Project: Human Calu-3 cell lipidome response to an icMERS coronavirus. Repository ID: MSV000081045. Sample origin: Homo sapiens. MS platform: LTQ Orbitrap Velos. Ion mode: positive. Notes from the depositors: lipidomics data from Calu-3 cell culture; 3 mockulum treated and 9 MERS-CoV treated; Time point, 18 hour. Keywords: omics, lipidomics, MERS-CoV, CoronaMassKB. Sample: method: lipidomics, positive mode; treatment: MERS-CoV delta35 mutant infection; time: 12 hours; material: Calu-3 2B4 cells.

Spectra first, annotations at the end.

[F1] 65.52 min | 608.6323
268.3006 [100.0] C18H38N+
590.6249 [38.9] C40H80NO+ loss of H2O
591.6284 [37.5]
340.3584 [32.6] C22H46NO+
269.3036 [30.9]
286.3111 [18.7] C18H40NO+
341.3613 [12.8]
287.3145 [5.8]
[F2] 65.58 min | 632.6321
264.2690 [100.0] C18H34N+
282.2797 [20.7] C18H36NO+
252.2691 [11.7] C17H34N+
632.6312 [8.4] C42H82NO2+ (precursor)
292.3004 [3.6]
614.6244 [3.5]
[F3] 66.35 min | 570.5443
498.4670 [100.0]
570.5457 [47.1] C35H72NO4+ (precursor)
157.1226 [33.7] C9H17O2+
143.1069 [25.3] C8H15O2+
248.2014 [23.1] C16H26NO+
465.4658 [18.5] C31H61O2+ loss of C4H11NO2
451.4527 [14.2] C30H59O2+ loss of C5H13NO2
246.1846 [13.9]
248.1648 [13.3]
133.0863 [12.7]
493.4982 [12.2] C33H65O2+ loss of C2H7NO2
300.3263 [11.8] C19H42NO+
191.1801 [10.1] C14H23+
115.0758 [9.1] C6H11O2+
109.1019 [9.0] C8H13+
149.1327 [7.6] C11H17+
121.1012 [7.5] C9H13+
111.1160 [6.6] C8H15+
526.4998 [6.5]
100.1118 [6.0]
302.2246 [5.7]
119.0870 [5.6]
[F4] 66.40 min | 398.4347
310.3474 [100.0] C21H44N+ loss of C5H12O
398.4358 [83.7] C26H56NO+ (precursor)
328.3580 [76.5] C21H46NO+ loss of C5H10
312.3627 [8.4] C21H46N+ loss of C5H10O
311.3552 [5.8]
354.4097 [3.9]
[F5] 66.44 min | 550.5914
550.5924 [100.0] C37H76NO+ (precursor)
294.3163 [22.7] C20H40N+
296.3318 [21.9] C20H42N+
532.5829 [12.3] C37H74N+ loss of H2O
533.5858 [3.6]
295.3196 [3.0]
297.3351 [3.0]
300.3267 [2.8] C19H42NO+
298.3109 [1.6] C19H40NO+
282.3164 [1.0] C19H40N+
280.3005 [0.9]
95.0855 [0.7]
[F6] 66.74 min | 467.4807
103.0753 [100.0] C5H11O2+
97.1011 [79.5] C7H13+
135.1170 [72.9] C10H15+
95.0854 [67.1] C7H11+
149.1327 [61.8] C11H17+
121.1013 [58.8] C9H13+
139.1120 [50.4] C9H15O+
109.1012 [47.9] C8H13+
125.0963 [46.4] C8H13O+
117.0911 [44.0] C6H13O2+
163.1484 [39.4] C12H19+
107.0855 [36.8] C8H11+
97.0647 [34.2] C6H9O+
153.1277 [33.2] C10H17O+
111.1168 [30.5] C8H15+
93.0697 [29.5] C7H9+
111.0805 [27.1] C7H11O+
177.1639 [25.0] C13H21+
123.1168 [23.1] C9H15+
101.0597 [22.5] C5H9O2+
167.1433 [22.2] C11H19O+
201.1852 [20.1] C12H25O2+
[F7] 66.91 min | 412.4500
300.3263 [100.0] C19H42NO+ loss of C8H16
282.3158 [67.0] C19H40N+ loss of C8H18O
412.4513 [41.8] C27H58NO+ (precursor)
284.3311 [31.8] C19H42N+ loss of C8H16O
283.3235 [5.3]
368.4251 [3.0]
[F8] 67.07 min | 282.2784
282.2797 [100.0] C18H36NO+ (precursor)
247.2426 [34.8] C18H31+ loss of H2O + NH3
265.2531 [31.4] C18H33O+ loss of NH3
97.1011 [12.8] C7H13+ loss of C11H23NO
135.1171 [11.7] C10H15+ loss of C8H21NO
149.1328 [10.7] C11H17+ loss of C7H19NO
114.0915 [10.2] C6H12NO+ loss of C12H24
111.1169 [9.3] C8H15+ loss of C10H21NO
128.1072 [9.0] C7H14NO+ loss of C11H22
95.0855 [7.8] C7H11+ loss of C11H25NO
109.1012 [6.9] C8H13+ loss of C10H23NO
121.1014 [6.8] C9H13+ loss of C9H23NO
163.1485 [6.8]
142.1230 [6.3] C8H16NO+ loss of C10H20
100.0756 [5.7] C5H10NO+ loss of C13H26
156.1386 [5.1] C9H18NO+ loss of C9H18
139.1121 [4.8] C9H15O+ loss of C9H21N
177.1642 [4.6]
125.0963 [4.5] C8H13O+ loss of C10H23N
111.0805 [4.5] C7H11O+ loss of C11H25N
123.1169 [4.4] C9H15+ loss of C9H21NO
191.1797 [4.1]
[F9] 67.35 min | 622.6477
267.2686 [100.0] C18H35O+
323.3311 [93.4] C22H43O+
622.6436 [23.8] C41H84NO2+ (precursor)
604.6393 [17.5] C41H82NO+ loss of H2O
324.3347 [7.8]
268.2719 [6.8]
295.3000 [5.3] C20H39O+
356.3893 [4.3] C23H50NO+
326.3786 [4.1] C22H48N+
300.3264 [3.8]
[F10] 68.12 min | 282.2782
282.2797 [100.0] C18H36NO+ (precursor)
247.2425 [43.8] C18H31+ loss of H2O + NH3
265.2530 [34.2] C18H33O+ loss of NH3
97.1011 [20.4] C7H13+ loss of C11H23NO
135.1170 [16.5] C10H15+ loss of C8H21NO
114.0914 [14.6] C6H12NO+ loss of C12H24
111.1169 [14.5] C8H15+ loss of C10H21NO
149.1327 [14.2] C11H17+ loss of C7H19NO
128.1071 [12.2] C7H14NO+ loss of C11H22
95.0854 [11.7] C7H11+ loss of C11H25NO
121.1013 [10.7] C9H13+ loss of C9H23NO
109.1012 [10.4] C8H13+ loss of C10H23NO
163.1484 [9.7]
142.1230 [8.4] C8H16NO+ loss of C10H20
100.0756 [8.0] C5H10NO+ loss of C13H26
111.0805 [7.6] C7H11O+ loss of C11H25N
139.1120 [7.1] C9H15O+ loss of C9H21N
156.1385 [6.9] C9H18NO+ loss of C9H18
125.0962 [6.9] C8H13O+ loss of C10H23N
123.1169 [6.7] C9H15+ loss of C9H21NO
177.1640 [6.6]
191.1797 [6.0]
[F11] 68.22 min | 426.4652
426.4673 [100.0] C28H60NO+ (precursor)
338.3784 [86.2] C23H48N+ loss of C5H12O
356.3890 [63.4] C23H50NO+ loss of C5H10
339.3860 [7.3]
340.3938 [6.7] C23H50N+ loss of C5H10O
382.4411 [3.2]
[F12] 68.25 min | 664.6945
296.3316 [100.0] C20H42N+
646.6864 [63.1] C44H88NO+ loss of H2O
368.3893 [30.1] C24H50NO+
314.3421 [15.3] C20H44NO+
268.3004 [13.8] C18H38N+
496.2697 [5.8]
552.3334 [4.6]
396.4206 [4.3]
[F13] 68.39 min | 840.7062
495.4419 [100.0] C31H59O4+
184.0736 [24.5]
595.4737 [23.3] C39H63O4+
95.0855 [21.2] C7H11+
109.1012 [17.6] C8H13+
567.4414 [16.6] C37H59O4+
657.6354 [14.3] C48H81+ loss of C5H13NO6
623.5038 [14.1] C41H67O4+
211.2061 [9.9] C14H27O+
781.6278 [9.3]
123.1170 [9.3] C9H15+
131.0858 [9.3] C10H11+
207.9984 [7.9]
119.0855 [7.7] C9H11+
146.9820 [7.6]
145.1015 [7.3] C11H13+
91.0542 [6.9] C7H7+
183.1749 [6.8] C12H23O+
93.0698 [6.5] C7H9+
159.1173 [6.4] C12H15+
133.1015 [6.3] C10H13+
311.2375 [6.2] C22H31O+
[F14] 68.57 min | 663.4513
495.2662 [100.0] C30H40O4P+ loss of C12H24
551.3287 [56.4] C34H48O4P+ loss of C8H16
439.2035 [17.7] C26H32O4P+
607.3916 [11.6] C38H56O4P+ loss of C4H8
[F15] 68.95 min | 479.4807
479.4819 [100.0] C32H63O2+ (precursor)
425.4354 [53.4] C28H57O2+ loss of C4H6
97.1010 [18.3] C7H13+
95.0854 [12.4] C7H11+
111.1168 [12.0] C8H15+
109.1012 [10.5] C8H13+
123.1169 [7.5] C9H15+
125.1324 [4.1] C9H17+
149.1326 [4.1] C11H17+
137.1326 [3.9] C10H17+
153.1273 [3.3] C10H17O+
163.1483 [3.2] C12H19+
135.1169 [3.0] C10H15+
139.1122 [2.9] C9H15O+
405.4097 [2.8] C28H53O+ loss of C4H10O
125.0963 [2.8] C8H13O+
181.1588 [2.8] C12H21O+
151.1485 [2.6] C11H19+
167.1430 [2.6] C11H19O+
177.1641 [2.5] C13H21+
191.1797 [2.4] C14H23+
121.1012 [2.3] C9H13+
[F16] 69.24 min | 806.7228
535.4730 [100.0] C34H63O4+
521.4578 [62.5] C33H61O4+
507.4420 [56.8] C32H59O4+
561.4889 [56.1] C36H65O4+
184.0737 [42.6]
549.4886 [32.7] C35H65O4+
95.0855 [28.2] C7H11+
109.1013 [23.7] C8H13+
547.4729 [22.9] C35H63O4+
135.1172 [21.5] C10H15+
121.1014 [21.2] C9H13+
536.4766 [20.8]
589.5201 [18.6] C38H69O4+
533.4573 [18.4] C34H61O4+
123.1170 [17.4] C9H15+
237.2220 [15.8] C16H29O+
563.5043 [14.2] C36H67O4+
97.1012 [13.9] C7H13+
562.4922 [12.8]
522.4668 [12.0]
265.2531 [11.0] C18H33O+
251.2375 [10.4] C17H31O+
[F17] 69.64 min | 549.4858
549.4883 [100.0] C35H65O4+ (precursor)
95.0855 [76.5] C7H11+
109.1012 [52.0] C8H13+
121.1014 [34.4] C9H13+
135.1171 [32.1] C10H15+
97.1011 [31.0] C7H13+
123.1170 [28.5] C9H15+
111.1169 [16.1] C8H15+
211.2061 [16.0] C14H27O+
137.1327 [15.9] C10H17+
265.2533 [15.1] C18H33O+
149.1328 [14.9] C11H17+
237.2218 [10.4] C16H29O+
93.0697 [10.2] C7H9+
107.0856 [9.2] C8H11+
239.2376 [7.8] C16H31O+
247.2428 [7.3] C18H31+
151.1485 [7.3] C11H19+
163.1486 [6.2] C12H19+
219.2114 [5.7] C16H27+
165.1640 [4.1] C12H21+
111.0806 [4.0] C7H11O+
[F18] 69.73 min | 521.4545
95.0854 [100.0] C7H11+
109.1012 [59.6] C8H13+
121.1013 [44.1] C9H13+
135.1170 [38.9] C10H15+
97.1011 [35.1] C7H13+
123.1169 [26.3] C9H15+
93.0697 [17.1] C7H9+
107.0855 [15.9] C8H11+
137.1327 [14.3] C10H17+
149.1326 [14.3] C11H17+
521.4564 [13.4] C33H61O4+ (precursor)
111.1169 [13.2] C8H15+
219.2106 [7.0] C16H27+
211.2059 [5.7] C14H27O+
111.0804 [5.5] C7H11O+
139.1119 [5.3] C9H15O+
163.1484 [5.0] C12H19+
237.2212 [5.0] C16H29O+
151.1482 [4.8] C11H19+
125.0961 [4.8] C8H13O+
183.1743 [4.8] C12H23O+
99.0802 [3.8]
[F19] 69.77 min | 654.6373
241.2166 [100.0] C15H29O2+
451.4506 [70.3] C30H59O2+
187.1690 [20.8] C11H23O2+
423.4198 [18.3] C28H55O2+
654.6450 [17.3] C41H84NO4+ (precursor)
397.4049 [17.0] C26H53O2+
465.4657 [16.9] C31H61O2+ loss of C10H23NO2
269.2482 [16.3] C17H33O2+
437.4344 [14.1] C29H57O2+
227.1994 [12.9]
255.2312 [11.2] C16H31O2+
95.0851 [9.9] C7H11+
158.9125 [6.4]
550.8875 [6.3]
334.0617 [6.3]
185.1151 [6.3]
602.8098 [5.9]
330.8574 [5.8]
169.9594 [5.4]
368.3823 [5.4]
[F20] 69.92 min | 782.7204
95.0854 [100.0] C7H11+
509.4567 [78.1] C32H61O4+
109.1012 [74.6] C8H13+
184.0735 [70.3]
146.9820 [54.1]
537.4878 [52.7] C34H65O4+
523.4722 [46.9] C33H63O4+
123.1169 [45.5] C9H15+
97.1010 [29.8] C7H13+
137.1326 [21.5] C10H17+
111.1168 [17.8] C8H15+
211.2060 [16.7] C14H27O+
239.2373 [16.0] C16H31O+
551.5029 [14.5] C35H67O4+
577.5188 [12.2]
495.4402 [11.0] C31H59O4+
151.1483 [8.8] C11H19+
225.2216 [6.5] C15H29O+
599.4999 [6.4]
179.1796 [5.9] C13H23+
313.2739 [5.4] C19H37O3+
125.1327 [4.8] C9H17+
[F21] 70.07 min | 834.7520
535.4726 [100.0] C34H63O4+
549.4883 [83.1] C35H65O4+
589.5195 [57.9] C38H69O4+
563.5040 [57.4] C36H67O4+
561.4886 [35.1] C36H65O4+
575.5042 [24.8] C37H67O4+
95.0854 [20.6] C7H11+
109.1012 [15.5] C8H13+
265.2529 [14.0] C18H33O+
135.1169 [13.9] C10H15+
251.2371 [12.8] C17H31O+
121.1012 [12.7] C9H13+
123.1169 [11.2] C9H15+
97.1010 [10.1] C7H13+
237.2216 [8.1] C16H29O+
137.1327 [8.1] C10H17+
111.1168 [7.2] C8H15+
211.2058 [7.0] C14H27O+
521.4580 [7.0] C33H61O4+
577.5194 [7.0] C37H69O4+
149.1327 [6.9] C11H17+
184.0734 [6.3]
[F22] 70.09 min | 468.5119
356.3889 [100.0] C23H50NO+ loss of C8H16
338.3784 [72.3] C23H48N+ loss of C8H18O
468.5140 [43.6] C31H66NO+ (precursor)
340.3938 [34.2] C23H50N+ loss of C8H16O
424.4884 [3.7]
339.3860 [3.1]
[F23] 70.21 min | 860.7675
562.4916 [100.0]
561.4886 [93.5] C36H65O4+
576.5076 [75.4]
590.5234 [73.6]
575.5043 [63.7] C37H67O4+
589.5197 [60.6] C38H69O4+
184.0735 [39.6]
95.0854 [36.3] C7H11+
121.1013 [28.0] C9H13+
135.1171 [27.3] C10H15+
109.1011 [25.8] C8H13+
564.5074 [23.6]
265.2528 [22.6] C18H33O+
563.5027 [20.1] C36H67O4+
97.1011 [17.9] C7H13+
149.1327 [17.5] C11H17+
604.5391 [16.6]
123.1170 [16.2] C9H15+
251.2371 [16.1] C17H31O+
237.2216 [15.5] C16H29O+
588.5068 [13.0]
603.5353 [12.5] C39H71O4+
[F24] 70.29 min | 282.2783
282.2799 [100.0] C18H36NO+ (precursor)
247.2427 [52.6] C18H31+ loss of H2O + NH3
265.2532 [38.7] C18H33O+ loss of NH3
97.1012 [30.2] C7H13+ loss of C11H23NO
135.1172 [24.1] C10H15+ loss of C8H21NO
114.0915 [23.0] C6H12NO+ loss of C12H24
149.1329 [21.9] C11H17+ loss of C7H19NO
111.1170 [21.7] C8H15+ loss of C10H21NO
95.0855 [18.5] C7H11+ loss of C11H25NO
128.1073 [16.2] C7H14NO+ loss of C11H22
121.1014 [15.5] C9H13+ loss of C9H23NO
109.1013 [15.1] C8H13+ loss of C10H23NO
163.1486 [14.4]
100.0757 [14.1] C5H10NO+ loss of C13H26
142.1230 [12.0] C8H16NO+ loss of C10H20
111.0806 [11.3] C7H11O+ loss of C11H25N
125.0964 [10.9] C8H13O+ loss of C10H23N
139.1122 [9.9] C9H15O+ loss of C9H21N
177.1642 [9.9]
123.1171 [9.3] C9H15+ loss of C9H21NO
97.0648 [8.9] C6H9O+ loss of C12H27N
156.1387 [8.7] C9H18NO+ loss of C9H18
[F25] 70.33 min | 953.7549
953.7566 [100.0] C61H102NaO6+ (precursor)
671.5024 [34.6]
625.5176 [13.7]
603.5357 [13.6]
649.5203 [13.6] C43H69O4+
672.5061 [13.3]
351.2303 [8.2] C22H32NaO2+
650.5241 [5.5]
626.5209 [4.7]
604.5392 [4.6]
265.2531 [2.9] C18H33O+
95.0855 [2.1] C7H11+
673.5128 [1.9]
135.1172 [1.5] C10H15+
352.2335 [1.5]
109.1012 [1.4] C8H13+
121.1014 [1.4]

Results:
F1 (608.6323): C40H82NO2+; most likely C40H81NO2 as [M+H]+. No structure assigned.
Chance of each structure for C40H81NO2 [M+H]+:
N-[(2S,3R)-3-hydroxyoctadecan-2-yl]docosanamide, CCCCCCCCCCCCCCCCCCCCCC(=O)NC(C)C(O)CCCCCCCCCCCCCCC 0.22
CCCCCCCCCCCCCCCCCCCCCC(=O)NC(CO)CCCCCCCCCCCCCCCC (in silico) 0.03
none of these 0.75
F2 (632.6321): ceramide; Cer 18:1;O2/24:0; C42H83NO3; [M+H-H2O]+. Double-bond positions are not determined.
F3 (570.5443): Ion formula probably C35H72NO4+.
F4 (398.4347): Composition C26H56NO+; not identified further.
F5 (550.5914): Composition C37H76NO+; not identified further.
F6 (467.4807): Ion formula probably C31H63O2+.
F7 (412.4500): C27H58NO+; most likely C27H58NO as [M]+. No structure assigned. Likely class: Organonitrogen compounds.
F8 (282.2784): [M+H]+ of FA 18:1 amide, C18H35NO; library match, given at the level the spectrum supports. Compound class: fatty acid amide.
F9 (622.6477): Ion formula probably C41H84NO2+.
F10 (282.2782): FA 18:1 amide, C18H35NO, [M+H]+ (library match).
F11 (426.4652): Composition C28H60NO+; not identified further. Likely class: Organonitrogen compounds.
F12 (664.6945): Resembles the [M+H]+ spectrum of Cer 44:0;O2 (m/z 680.6915); the precursor differs by -O. Likely C44H89NO2, observed as [M+H]+. The formula is firmer than the structure.
F13 (840.7062): [M+NH4]+ of TG 50:6, C53H90O6 (rule-based lipid annotation). Sum composition; the individual chains are not resolved.
F14 (663.4513): Tris(2,4-di-tert-butylphenyl)phosphate, C42H63O4P, [M+H]+, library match (level 2). SMILES CC(C)(C)c1ccc(OP(=O)(Oc2ccc(C(C)(C)C)cc2C(C)(C)C)Oc2ccc(C(C)(C)C)cc2C(C)(C)C)c(C(C)(C)C)c1 Isomers are not excluded.
F15 (479.4807): Ion formula probably C32H63O2+.
F16 (806.7228): triacylglycerol; TG 47:2; C50H92O6; [M+NH4]+.
F17 (549.4858): Composition C35H65O4+; not identified further.
F18 (521.4545): Composition C33H61O4+; not identified further. Likely class: Glycerolipids.
F19 (654.6373): Ion formula probably C41H84NO4+.
F20 (782.7204): triacylglycerol; TG 45:0; C48H92O6; [M+NH4]+. Only the total of carbons and double bonds is known.
F21 (834.7520): [M+NH4]+ of TG 49:2, C52H96O6 (rule-based lipid annotation). Only the total of carbons and double bonds is known.
F22 (468.5119): C31H66NO+; most likely C31H66NO as [M]+. No structure assigned.
F23 (860.7675): Level 3: TG 51:3 | C54H98O6 | [M+NH4]+.
F24 (282.2783): [M+H]+ of FA 18:1 amide, C18H35NO; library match, given at the level the spectrum supports. Class: fatty acid amide.
F25 (953.7549): Ion formula probably C61H102NaO6+.
